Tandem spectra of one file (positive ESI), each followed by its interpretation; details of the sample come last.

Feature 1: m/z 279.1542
81.0327=9 C5H5O+,84.0800=100 C5H10N+,86.0938=10,96.0438=10 C5H6NO+,98.0973=8,
98.9740=11,116.0704=16 C5H10NO2+,126.0896=10 C7H12NO+,128.0696=79 C6H10NO2+,130.0859=52 C6H12NO2+,
156.1020=13,180.0637=9 C9H10NO3+ (loss of C2H13NO3),180.1017=17 C10H14NO2+ (loss of CH9NO4),182.1163=24 C10H16NO2+ (loss of CH7NO4),198.1099=13,
198.9419=11,200.1290=31,216.1239=22,225.1214=33 C11H17N2O3+ (loss of 3 H2O),226.1060=11 C11H16NO4+ (loss of 2 H2O + NH3),
244.1175=13 C11H18NO5+ (loss of H2O + NH3),277.1401=9
Call: Likely formula C11H22N2O6 ([M+H]+, ion C11H23N2O6+). Likely class: Carboxylic acids and derivatives. Confidence 0.94. Observed at 13 s.
Ranked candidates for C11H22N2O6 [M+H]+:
40% NC(CCCCNCC(=O)C(O)C(O)CO)C(=O)O
23% NC(CCCCNCC1(O)OCC(O)C1O)C(=O)O
37% not listed

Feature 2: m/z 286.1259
84.0787=9,110.0336=13,110.0685=7,111.0417=7 C4H8NaO2+,116.0702=17 C5H10NO2+,
123.0426=7 C7H7O2+,136.0136=25,136.0719=8 C6H11NNaO+,137.0433=7 C4H9O5+,140.0752=7,
149.0671=7,150.0890=6 C7H13NNaO+,152.9837=15,153.0397=100,154.0421=12,
154.0843=11,166.0982=7,169.0980=10,170.9948=10,171.0503=7,
197.0910=7,211.1070=16
Call: Likely formula C11H21NO6 ([M+Na]+, ion C11H21NNaO6+). Likely class: Carboxylic acids and derivatives. Another ion of the same compound would help confirm this. Confidence 0.92. Observed at 24 s.

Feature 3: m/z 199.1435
84.0460=4,95.0589=10 C5H7N2+,96.0679=4,108.0671=4,109.0752=36 C6H9N2+ (loss of C4H10O2),
110.0800=6,121.0748=7 C7H9N2+ (loss of C3H10O2),122.0824=24 C7H10N2+•,123.0907=55 C7H11N2+ (loss of C3H8O2),137.1062=26 C8H13N2+ (loss of C2H6O2),
138.0789=8,138.1150=25,151.0864=11 C8H11N2O+ (loss of C2H8O),151.1220=36 C9H15N2+ (loss of CH4O2),152.0928=15 C8H12N2O+•,
152.1297=100,153.1377=38 C9H17N2+ (loss of CH2O2),156.0624=8,181.1334=80 C10H17N2O+ (loss of H2O),182.1381=10,
199.1469=9
Call: The ion is C10H19N2O2+. Likely class: Azoles. Confidence 0.96. Observed at 26 s.

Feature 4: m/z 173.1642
86.0956=100 C5H12N+ (loss of C4H9NO),95.0595=21,100.0759=6 C5H10NO+ (loss of C4H11N),112.9885=6,126.0531=4,
132.0692=4,156.1371=15 C9H18NO+ (loss of NH3)
Call: Likely formula C9H20N2O ([M+H]+, ion C9H21N2O+). Likely class: Carboximidic acids and derivatives. Confidence 0.95. Observed at 27 s.
Ranked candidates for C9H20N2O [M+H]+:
11% N-(5-aminopentyl)butanamide, CCCC(=O)NCCCCCN (in silico)
5% N-(5-aminopentyl)-2-methylpropanamide, CC(C)C(=O)NCCCCCN
84% not listed

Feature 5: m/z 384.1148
110.0706=5,118.0854=34,136.0613=27 C5H6N5+ protonated adenine,153.0378=3,162.0762=25 C7H8N5+,
188.0542=16 C7H10NO5+,192.0507=15 C7H6N5O2+,206.0674=23 C10H10N2O3+•,234.0632=20 C11H10N2O4+•,235.0657=5,
252.0719=100 C9H10N5O4+ from *n1cnc2c(NC(CC(=O)O)C(=O)O)ncnc21,253.0782=14,384.1195=5
Call: [M+H]+ of S-N6-succinyladenosine (C14H17N5O8); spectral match. O=C(O)CC(Nc1ncnc2c1ncn2C1OC(CO)C(O)C1O)C(=O)O. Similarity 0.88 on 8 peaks. Observed at 38 s.

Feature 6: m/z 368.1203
110.0695=12,120.0814=6,130.0642=5 C9H8N+,132.0819=4,136.0613=20 C5H6N5+,
146.0599=6 C9H8NO+,147.0595=4,148.0635=7,148.1120=5 C10H14N+,152.0795=4,
156.0806=4 C11H10N+,162.0770=37 C7H8N5+,163.0739=4,188.0555=38 C8H6N5O+,192.0492=22 C6H10NO6+,
205.0900=5,206.0667=12 C8H8N5O2+,216.0515=7,234.0604=27,235.0620=4,
252.0724=100,253.0733=9
Call: Likely formula C14H17N5O7 ([M+H]+, ion C14H18N5O7+). Likely class: Purine nucleosides. Confidence 0.99. Observed at 45 s.
Ranked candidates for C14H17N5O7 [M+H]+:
22% O=C(O)CC(Nc1ncnc2c1ncn2C1CC(O)C(CO)O1)C(=O)O (in silico)
78% not listed

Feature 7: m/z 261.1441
84.0434=96 C4H6NO+,86.0957=100 C5H12N+,105.0706=5,109.0279=7,120.0771=7,
130.0479=16,132.1017=15 C6H14NO2+,161.0968=5,170.1171=23 C9H16NO2+ (loss of C2H5NO3),185.0182=5,
198.1113=31 C10H16NO3+ (loss of CH5NO2),205.0462=7,244.1169=6
Call: C11H20N2O5, [M+H]+: gamma-Glutamylleucine or an isomer (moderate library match). C(C(C)C)C(NC(=O)CCC(N)C(=O)O)C(=O)O. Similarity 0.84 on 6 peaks. Observed at 51 s.

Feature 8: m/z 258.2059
81.0706=4,84.0772=4,95.0828=3,121.1002=8 C9H13+,130.0806=4,
149.0994=4,222.1846=43 C14H24NO+ (loss of 2 H2O),223.1863=6,229.0473=6,240.1947=100 C14H26NO2+ (loss of H2O),
241.1982=18,258.2060=29 C14H28NO3+ precursor
Call: Likely formula C14H27NO3 ([M+H]+, ion C14H28NO3+). Confidence 0.93. Observed at 174 s.
Ranked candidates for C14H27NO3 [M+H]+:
21% CC1NC(CCCCCCCC(=O)O)CCC1O
79% not listed

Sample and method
Organism: Homo sapiens
Acquired on: maXis
Study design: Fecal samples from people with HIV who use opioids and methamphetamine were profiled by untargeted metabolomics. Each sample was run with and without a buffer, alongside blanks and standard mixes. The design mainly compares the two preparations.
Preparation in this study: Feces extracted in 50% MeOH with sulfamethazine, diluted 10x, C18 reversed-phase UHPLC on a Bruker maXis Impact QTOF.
Method: C18 RP-UHPLC, Bruker maXis Impact
Treatment: no buffer
Extract: 50% methanol
Clinical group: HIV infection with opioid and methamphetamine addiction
Material: feces
Data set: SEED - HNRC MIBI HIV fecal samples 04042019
Tags: CMI, SEED, HIV, fecal, Human
